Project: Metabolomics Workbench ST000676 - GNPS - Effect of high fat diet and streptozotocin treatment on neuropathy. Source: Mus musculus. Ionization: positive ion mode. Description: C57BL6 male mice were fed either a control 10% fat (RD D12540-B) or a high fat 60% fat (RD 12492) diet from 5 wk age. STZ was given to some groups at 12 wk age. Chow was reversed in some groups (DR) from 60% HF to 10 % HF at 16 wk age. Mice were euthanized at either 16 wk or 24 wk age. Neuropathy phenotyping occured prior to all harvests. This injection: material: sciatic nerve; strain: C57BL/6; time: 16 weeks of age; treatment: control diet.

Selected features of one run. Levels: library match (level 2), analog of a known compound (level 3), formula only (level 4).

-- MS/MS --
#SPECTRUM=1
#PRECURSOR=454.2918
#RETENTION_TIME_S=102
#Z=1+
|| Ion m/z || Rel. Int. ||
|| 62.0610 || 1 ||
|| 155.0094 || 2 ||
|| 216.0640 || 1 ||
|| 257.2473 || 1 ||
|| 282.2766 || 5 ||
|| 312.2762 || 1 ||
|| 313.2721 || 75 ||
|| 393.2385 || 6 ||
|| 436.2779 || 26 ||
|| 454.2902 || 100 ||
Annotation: lysophosphatidylethanolamine; LPE 16:0; C21H44NO7P; [M+H]+. Branching and the place of the chain on the backbone are not determined.
Fragment ions: 313.2721 = C19H37O3+; 393.2385 = C19H38O6P+; 454.2902 = precursor

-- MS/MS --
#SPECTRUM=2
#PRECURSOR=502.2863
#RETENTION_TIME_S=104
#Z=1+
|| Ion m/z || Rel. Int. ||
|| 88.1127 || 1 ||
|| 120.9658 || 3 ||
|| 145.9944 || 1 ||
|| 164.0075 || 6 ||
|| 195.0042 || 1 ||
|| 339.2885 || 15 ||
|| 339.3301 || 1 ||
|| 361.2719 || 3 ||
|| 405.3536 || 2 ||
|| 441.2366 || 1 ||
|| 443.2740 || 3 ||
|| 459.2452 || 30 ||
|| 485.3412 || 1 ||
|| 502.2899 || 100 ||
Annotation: LPE 18:1, C23H46NO7P, [M+Na]+ (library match). Double-bond position and branching are not determined. Class: lysophosphatidylethanolamine.
Fragment ions: 164.0075 = C2H8NNaO4P+; 361.2719 = C21H38NaO3+; 441.2366 = C21H39NaO6P+; 459.2452 = C21H41NaO7P+; 502.2899 = precursor

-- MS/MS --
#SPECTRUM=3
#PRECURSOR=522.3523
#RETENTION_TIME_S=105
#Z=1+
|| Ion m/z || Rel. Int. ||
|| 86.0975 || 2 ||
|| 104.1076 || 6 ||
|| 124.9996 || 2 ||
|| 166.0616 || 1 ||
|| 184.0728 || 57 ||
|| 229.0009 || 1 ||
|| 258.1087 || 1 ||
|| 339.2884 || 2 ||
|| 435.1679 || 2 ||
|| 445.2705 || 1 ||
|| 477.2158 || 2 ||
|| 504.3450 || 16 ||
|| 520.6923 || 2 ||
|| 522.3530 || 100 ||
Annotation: Level 3: LPC 18:1 | C26H52NO7P | [M+H]+.
Fragment ions: 104.1076 = C5H14NO+; 124.9996 = C2H6O4P+; 184.0728 = C5H15NO4P+; 504.3450 = C26H51NO6P+; 522.3530 = precursor

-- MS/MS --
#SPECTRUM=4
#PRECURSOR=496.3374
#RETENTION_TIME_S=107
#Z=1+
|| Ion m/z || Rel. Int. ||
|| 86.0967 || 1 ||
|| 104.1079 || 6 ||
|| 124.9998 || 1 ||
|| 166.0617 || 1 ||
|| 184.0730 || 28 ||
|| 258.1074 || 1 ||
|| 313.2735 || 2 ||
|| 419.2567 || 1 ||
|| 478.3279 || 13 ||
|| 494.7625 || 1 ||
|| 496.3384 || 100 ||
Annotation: Lipid: LPC 16:0 (C24H50NO7P, [M+H]+). Branching and the place of the chain on the backbone are not determined.
Fragment ions: 104.1079 = C5H14NO+; 124.9998 = C2H6O4P+; 184.0730 = C5H15NO4P+; 313.2735 = C19H37O3+; 478.3279 = C24H49NO6P+; 496.3384 = precursor

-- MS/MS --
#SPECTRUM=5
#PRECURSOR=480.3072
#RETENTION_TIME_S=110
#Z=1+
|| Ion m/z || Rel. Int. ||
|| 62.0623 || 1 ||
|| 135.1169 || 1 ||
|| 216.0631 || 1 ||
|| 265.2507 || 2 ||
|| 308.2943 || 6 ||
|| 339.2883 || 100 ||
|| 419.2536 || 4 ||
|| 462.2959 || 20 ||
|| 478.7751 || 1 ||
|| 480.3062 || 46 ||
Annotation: lysophosphatidylethanolamine; LPE 18:1; C23H46NO7P; [M+H]+.
Fragment ions: 308.2943 = C20H38NO+; 339.2883 = C21H39O3+; 419.2536 = C21H40O6P+; 462.2959 = C23H45NO6P+; 480.3062 = precursor

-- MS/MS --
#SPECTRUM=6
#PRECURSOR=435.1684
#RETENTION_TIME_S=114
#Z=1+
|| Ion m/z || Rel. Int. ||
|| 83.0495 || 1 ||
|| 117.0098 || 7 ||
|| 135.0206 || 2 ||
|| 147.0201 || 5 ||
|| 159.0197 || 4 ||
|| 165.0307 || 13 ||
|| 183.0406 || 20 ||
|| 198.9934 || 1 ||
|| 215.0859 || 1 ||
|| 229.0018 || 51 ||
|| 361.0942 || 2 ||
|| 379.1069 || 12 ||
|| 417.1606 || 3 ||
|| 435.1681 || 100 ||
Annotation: Ion C19H33O7P2+, likely [M+H]+ of C19H32O7P2; structure open. Likely class: Benzene and substituted derivatives.
Fragment ions: 147.0201 = C5H8O3P+; 159.0197 = C6H8O3P+; 165.0307 = C5H10O4P+; 229.0018 = C5H11O6P2+; 379.1069 = C15H25O7P2+; 417.1606 = C19H31O6P2+; 435.1681 = precursor
Possible structures for C19H32O7P2 [M+H]+ (probability): CC(C)(C)c1ccc(OP2OCC(CO)(COP(O)O)CO2)c(C(C)(C)C)c1 (in silico), p=20%; none of these, p=80%

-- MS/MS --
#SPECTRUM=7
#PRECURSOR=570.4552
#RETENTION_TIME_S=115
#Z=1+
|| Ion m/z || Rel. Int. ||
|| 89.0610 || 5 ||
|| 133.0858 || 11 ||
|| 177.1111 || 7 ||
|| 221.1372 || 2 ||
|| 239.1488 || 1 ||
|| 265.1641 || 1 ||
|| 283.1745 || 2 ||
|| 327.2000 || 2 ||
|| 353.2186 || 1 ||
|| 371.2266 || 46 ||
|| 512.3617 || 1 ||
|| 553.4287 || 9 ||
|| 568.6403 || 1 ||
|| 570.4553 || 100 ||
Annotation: Ion C29H64NO9+, likely [M+NH4]+ of C29H60O9; structure open. Likely class: Organooxygen compounds.
Fragment ions: 133.0858 = C6H13O3+; 177.1111 = C8H17O4+; 221.1372 = C10H21O5+; 327.2000 = C14H31O8+; 371.2266 = C16H35O9+; 553.4287 = C29H61O9+; 570.4553 = precursor
Possible structures for C29H60O9 [M+NH4]+ (probability): CCCCCCCCCCCC(C)OCCOCCOCCOCCOCCOCCOCCOCCO, p=23%; CCCCCCCCCCCCCOCCOCCOCCOCCOCCOCCOCCOCCO, p=6%; CCCCCCC(CCCCCC)OCCOCCOCCOCCOCCOCCOCCOCCO (in silico), p=3%; none of these, p=68%

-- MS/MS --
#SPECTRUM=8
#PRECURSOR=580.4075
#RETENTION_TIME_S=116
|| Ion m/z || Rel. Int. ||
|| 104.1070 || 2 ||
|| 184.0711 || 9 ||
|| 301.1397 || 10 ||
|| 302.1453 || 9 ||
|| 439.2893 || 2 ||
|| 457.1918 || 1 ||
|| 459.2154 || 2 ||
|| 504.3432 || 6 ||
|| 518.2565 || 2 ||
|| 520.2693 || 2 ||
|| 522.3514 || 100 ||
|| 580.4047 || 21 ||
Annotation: Not annotated.
